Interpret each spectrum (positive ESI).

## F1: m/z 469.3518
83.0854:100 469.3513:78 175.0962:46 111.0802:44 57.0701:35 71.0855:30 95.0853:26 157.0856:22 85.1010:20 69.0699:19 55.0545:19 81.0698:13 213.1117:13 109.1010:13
Main product ions: 175.0962 C8H15O4+, 111.0802 C7H11O+, 83.0854 C6H11+, 57.0701 C4H9+. Ion formula probably C27H49O6+. RT 650 s.

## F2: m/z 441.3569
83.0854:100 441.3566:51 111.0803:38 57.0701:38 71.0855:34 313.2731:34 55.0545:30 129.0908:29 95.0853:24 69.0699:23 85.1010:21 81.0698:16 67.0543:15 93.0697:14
Formula C26H48O5 ([M+H]+), rings plus double bonds: 3. No structure assigned. RT 653 s.

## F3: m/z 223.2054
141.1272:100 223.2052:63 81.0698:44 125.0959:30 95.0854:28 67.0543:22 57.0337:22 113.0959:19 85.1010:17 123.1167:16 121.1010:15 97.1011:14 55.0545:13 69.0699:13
The ion is C15H27O+. RT 656 s.

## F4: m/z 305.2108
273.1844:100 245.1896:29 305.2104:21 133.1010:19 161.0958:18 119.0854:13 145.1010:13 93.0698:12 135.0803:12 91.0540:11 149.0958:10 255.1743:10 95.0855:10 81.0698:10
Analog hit: Butaprost | CCCC1(C(O)CC=CC2C(O)CC(=O)C2CCCCCCC(=O)OC)CCC1 | [M+H-2H2O]+ | delta -68.0626 | -C5H8. That gives C19H29O3+. The link is tentative. RT 641 s.

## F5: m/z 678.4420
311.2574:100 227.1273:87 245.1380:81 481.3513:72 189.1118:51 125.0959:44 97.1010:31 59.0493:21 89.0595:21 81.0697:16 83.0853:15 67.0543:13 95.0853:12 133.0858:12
Assigned ions: 481.3513 C28H49O6+, 311.2574 C19H35O3+, 245.1380 C12H21O5+, 227.1273 C12H19O4+, 189.1118 C9H17O4+, 125.0959 C8H13O+. C34H64NO12+; most likely C34H60O12 as [M+NH4]+. No structure assigned. RT 636 s.

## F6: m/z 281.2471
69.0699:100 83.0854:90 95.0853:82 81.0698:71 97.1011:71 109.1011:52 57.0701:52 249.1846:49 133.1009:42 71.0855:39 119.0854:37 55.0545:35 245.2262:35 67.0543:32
The ion is C18H33O2+. Likely class: Fatty Acyls. RT 632 s.

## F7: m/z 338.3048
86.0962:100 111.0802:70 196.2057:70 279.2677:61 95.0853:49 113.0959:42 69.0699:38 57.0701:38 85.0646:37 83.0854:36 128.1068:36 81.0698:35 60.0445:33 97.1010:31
Assigned ions: 279.2677 C19H35O+, 196.2057 C13H26N+, 111.0802 C7H11O+, 86.0962 C5H12N+. Ion formula probably C21H40NO2+. RT 672 s.

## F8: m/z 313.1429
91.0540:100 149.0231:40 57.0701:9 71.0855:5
Fragments: 149.0231 C8H5O3+, 91.0540 C7H7+. [M+H]+ of C19H20O4: Benzyl butyl phthalate, CCCCOC(=O)c1ccccc1C(=O)OCc1ccccc1, or an isomer much like it. Likely class: Benzene and substituted derivatives. RT 632 s.
Possible structures for C19H20O4 [M+H]+ (probability): Benzyl butyl phthalate, CCCCOC(=O)c1ccccc1C(=O)OCc1ccccc1, p=93%; other, p=7%

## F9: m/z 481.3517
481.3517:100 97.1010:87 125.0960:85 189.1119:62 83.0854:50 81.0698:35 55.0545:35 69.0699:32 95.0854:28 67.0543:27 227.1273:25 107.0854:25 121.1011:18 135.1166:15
Assigned ions: 189.1119 C9H17O4+, 125.0960 C8H13O+, 97.1010 C7H13+. Ion formula probably C28H49O6+. RT 631 s.

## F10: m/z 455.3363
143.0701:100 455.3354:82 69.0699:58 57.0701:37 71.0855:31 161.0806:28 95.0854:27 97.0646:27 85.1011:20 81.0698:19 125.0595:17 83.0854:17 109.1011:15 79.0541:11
Precursor ion composition C26H47O6+; no structure assigned. RT 642 s.

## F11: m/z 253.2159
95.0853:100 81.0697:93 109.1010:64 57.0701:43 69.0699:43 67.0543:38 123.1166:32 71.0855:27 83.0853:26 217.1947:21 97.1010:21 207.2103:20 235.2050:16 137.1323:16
Fragments: 109.1010 C8H13+, 95.0853 C7H11+, 81.0697 C6H9+. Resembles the [M+H-2H2O]+ spectrum of 8-hydroxy-8-(3-octyloxiran-2-yl)octanoic acid (CCCCCCCCC1OC1C(O)CCCCCCC(=O)O, m/z 279.2319); the precursor differs by -C2H2. That gives C16H29O2+. The formula is firmer than the structure. RT 675 s.

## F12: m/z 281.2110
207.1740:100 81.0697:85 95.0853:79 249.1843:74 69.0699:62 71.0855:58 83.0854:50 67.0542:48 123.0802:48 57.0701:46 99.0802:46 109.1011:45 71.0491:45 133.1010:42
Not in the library, but it fragments like FA 18:3;O offset by -14.0157 = -CH2. That gives C17H28O3 ([M+H]+). Treat the relationship as a lead only. RT 641 s.

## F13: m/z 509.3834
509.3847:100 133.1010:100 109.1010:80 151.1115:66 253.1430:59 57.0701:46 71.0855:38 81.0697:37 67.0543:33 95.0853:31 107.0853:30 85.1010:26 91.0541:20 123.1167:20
The ion is C30H53O6+. RT 678 s.

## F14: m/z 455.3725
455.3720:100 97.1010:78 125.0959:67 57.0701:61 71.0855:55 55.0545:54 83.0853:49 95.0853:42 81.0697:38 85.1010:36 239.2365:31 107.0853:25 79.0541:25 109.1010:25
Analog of Bis(2-ethylhexyl) nonanedioate (CCCCC(CC)COC(=O)CCCCCCCC(=O)OCC(CC)CCCC); mass difference +42.0106, +C2H2O. So [M+H]+ of C27H50O5. The link is tentative. RT 665 s.

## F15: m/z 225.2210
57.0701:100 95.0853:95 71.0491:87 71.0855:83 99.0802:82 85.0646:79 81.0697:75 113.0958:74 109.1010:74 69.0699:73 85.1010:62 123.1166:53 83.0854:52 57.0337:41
Fragment formulas: 95.0853 C7H11+, 71.0855 C5H11+, 71.0491 C4H7O+, 57.0701 C4H9+. The ion is C15H29O+. RT 669 s.

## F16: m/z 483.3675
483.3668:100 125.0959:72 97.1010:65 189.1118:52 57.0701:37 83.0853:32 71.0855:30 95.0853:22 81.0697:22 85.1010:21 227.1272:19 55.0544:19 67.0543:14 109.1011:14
Ion formula probably C28H51O6+. Another ion of the same compound would help confirm this. RT 665 s.

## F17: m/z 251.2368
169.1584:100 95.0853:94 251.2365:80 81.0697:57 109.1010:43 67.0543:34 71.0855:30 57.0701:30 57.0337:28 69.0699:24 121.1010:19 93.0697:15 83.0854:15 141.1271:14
The ion is C17H31O+. Likely class: Organooxygen compounds. RT 641 s.

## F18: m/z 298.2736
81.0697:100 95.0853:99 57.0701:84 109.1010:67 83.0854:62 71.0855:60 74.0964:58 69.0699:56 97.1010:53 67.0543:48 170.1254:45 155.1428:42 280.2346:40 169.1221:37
Peaks explained: 95.0853 C7H11+, 81.0697 C6H9+, 57.0701 C4H9+. The ion is C18H36NO2+. RT 638 s.

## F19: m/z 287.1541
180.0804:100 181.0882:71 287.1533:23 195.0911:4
C20H19N2+; most likely C20H18N2 as [M+H]+. No structure assigned. RT 648 s.

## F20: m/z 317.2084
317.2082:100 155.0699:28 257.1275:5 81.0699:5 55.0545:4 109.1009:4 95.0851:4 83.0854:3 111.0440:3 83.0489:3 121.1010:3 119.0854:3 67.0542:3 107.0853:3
The ion is C18H30NaO3+. Another ion of the same compound would help confirm this. RT 625 s.

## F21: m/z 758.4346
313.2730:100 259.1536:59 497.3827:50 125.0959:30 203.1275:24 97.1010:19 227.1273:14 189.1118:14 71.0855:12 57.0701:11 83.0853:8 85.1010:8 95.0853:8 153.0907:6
C35H68NO14S+; most likely C35H64O14S as [M+NH4]+. No structure assigned. Likely class: Glycerolipids. RT 671 s.

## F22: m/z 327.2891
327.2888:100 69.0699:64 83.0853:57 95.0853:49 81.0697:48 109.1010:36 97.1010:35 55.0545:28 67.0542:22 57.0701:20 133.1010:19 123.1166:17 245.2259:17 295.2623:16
The ion is C20H39O3+. Likely class: Fatty Acyls. RT 683 s.

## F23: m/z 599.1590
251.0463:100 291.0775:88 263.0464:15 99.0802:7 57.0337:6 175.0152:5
Main product ions: 291.0775 C15H16O4P+, 263.0464 C13H12O4P+, 251.0463 C12H12O4P+. C30H33O9P2+; most likely C30H32O9P2 as [M+H]+. No structure assigned. Likely class: Organic phosphoric acids and derivatives. RT 635 s.
Possible structures for C30H32O9P2 [M+H]+ (probability): CC(COP(=O)(Oc1ccccc1)Oc1ccccc1)OC(C)COP(=O)(Oc1ccccc1)Oc1ccccc1, p=11%; O=P(OCCCOCCCOP(=O)(Oc1ccccc1)Oc1ccccc1)(Oc1ccccc1)Oc1ccccc1 (in silico), p=6%; CC(COCC(C)OP(=O)(Oc1ccccc1)Oc1ccccc1)OP(=O)(Oc1ccccc1)Oc1ccccc1 (in silico), p=4%; other, p=79%

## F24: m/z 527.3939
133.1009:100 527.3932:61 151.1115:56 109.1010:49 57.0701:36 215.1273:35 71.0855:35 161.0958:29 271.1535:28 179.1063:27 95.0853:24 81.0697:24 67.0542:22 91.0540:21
C30H55O7+; most likely C30H54O7 as [M+H]+. No structure assigned. RT 647 s.

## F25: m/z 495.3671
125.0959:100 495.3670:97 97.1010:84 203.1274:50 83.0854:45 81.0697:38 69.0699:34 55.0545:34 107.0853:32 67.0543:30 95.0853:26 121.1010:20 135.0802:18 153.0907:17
Assigned ions: 203.1274 C10H19O4+, 125.0959 C8H13O+, 97.1010 C7H13+, 83.0854 C6H11+, 81.0697 C6H9+, 69.0699 C5H9+. Ion formula probably C29H51O6+. RT 675 s.

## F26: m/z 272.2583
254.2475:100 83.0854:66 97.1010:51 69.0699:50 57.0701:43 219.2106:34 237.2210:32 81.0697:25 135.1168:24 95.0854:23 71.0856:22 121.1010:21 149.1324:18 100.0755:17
Main product ions: 254.2475 C16H32NO+, 83.0854 C6H11+. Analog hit: 16-hydroxypalmitic acid | O=C(O)CCCCCCCCCCCCCCCO | [M+H]+ | delta -0.9840 | +HN -O. Likely C16H33NO2, observed as [M+H]+. Reads as O replaced by NH (such as acid to amide). Treat the relationship as a lead only. RT 643 s.

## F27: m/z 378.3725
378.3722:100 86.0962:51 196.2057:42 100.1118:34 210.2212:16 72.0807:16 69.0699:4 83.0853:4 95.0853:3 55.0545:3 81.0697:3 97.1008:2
Fragment formulas: 210.2212 C14H28N+, 196.2057 C13H26N+, 100.1118 C6H14N+, 86.0962 C5H12N+, 72.0807 C4H10N+, 69.0699 C5H9+. Ion formula probably C25H48NO+. RT 622 s.

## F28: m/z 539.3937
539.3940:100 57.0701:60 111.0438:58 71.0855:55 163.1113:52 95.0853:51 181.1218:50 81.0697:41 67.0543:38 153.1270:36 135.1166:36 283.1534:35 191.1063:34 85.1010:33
Fragments: 111.0438 C6H7O2+, 57.0701 C4H9+. The ion is C31H55O7+. RT 644 s.

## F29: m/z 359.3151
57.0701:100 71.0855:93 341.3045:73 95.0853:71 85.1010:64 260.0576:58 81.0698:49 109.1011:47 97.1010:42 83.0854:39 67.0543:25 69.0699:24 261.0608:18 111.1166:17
Peaks explained: 341.3045 C21H41O3+, 95.0853 C7H11+, 71.0855 C5H11+, 57.0701 C4H9+. Lipid MG 18:0 (C21H42O4, [M+H]+), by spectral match. Belongs to monoacylglycerol. RT 644 s.

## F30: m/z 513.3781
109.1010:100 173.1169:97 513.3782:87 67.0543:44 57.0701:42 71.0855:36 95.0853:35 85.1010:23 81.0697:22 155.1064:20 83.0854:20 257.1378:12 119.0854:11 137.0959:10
Ion formula probably C29H53O7+. Another ion of the same compound would help confirm this. RT 645 s.

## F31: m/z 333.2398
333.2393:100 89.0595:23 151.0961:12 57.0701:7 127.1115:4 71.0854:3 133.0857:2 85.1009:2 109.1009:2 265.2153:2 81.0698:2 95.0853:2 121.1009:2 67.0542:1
The ion is C19H34NaO3+. Another ion of the same compound would help confirm this. RT 679 s.

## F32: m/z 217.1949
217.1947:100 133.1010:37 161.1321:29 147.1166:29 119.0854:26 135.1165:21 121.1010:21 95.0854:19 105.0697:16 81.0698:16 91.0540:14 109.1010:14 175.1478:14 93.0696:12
The ion is C16H25+. Possibly formed in the source. RT 648 s.

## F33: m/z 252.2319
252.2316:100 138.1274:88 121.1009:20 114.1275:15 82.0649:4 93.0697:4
The ion is C16H30NO+. RT 670 s.

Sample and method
Source given for the study: environmental samples
Study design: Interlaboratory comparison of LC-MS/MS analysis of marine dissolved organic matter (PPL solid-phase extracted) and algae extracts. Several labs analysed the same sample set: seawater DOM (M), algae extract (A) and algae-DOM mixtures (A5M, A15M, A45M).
Material: algae extract
Method: laboratory 16
Extract: PPL solid-phase extraction
Data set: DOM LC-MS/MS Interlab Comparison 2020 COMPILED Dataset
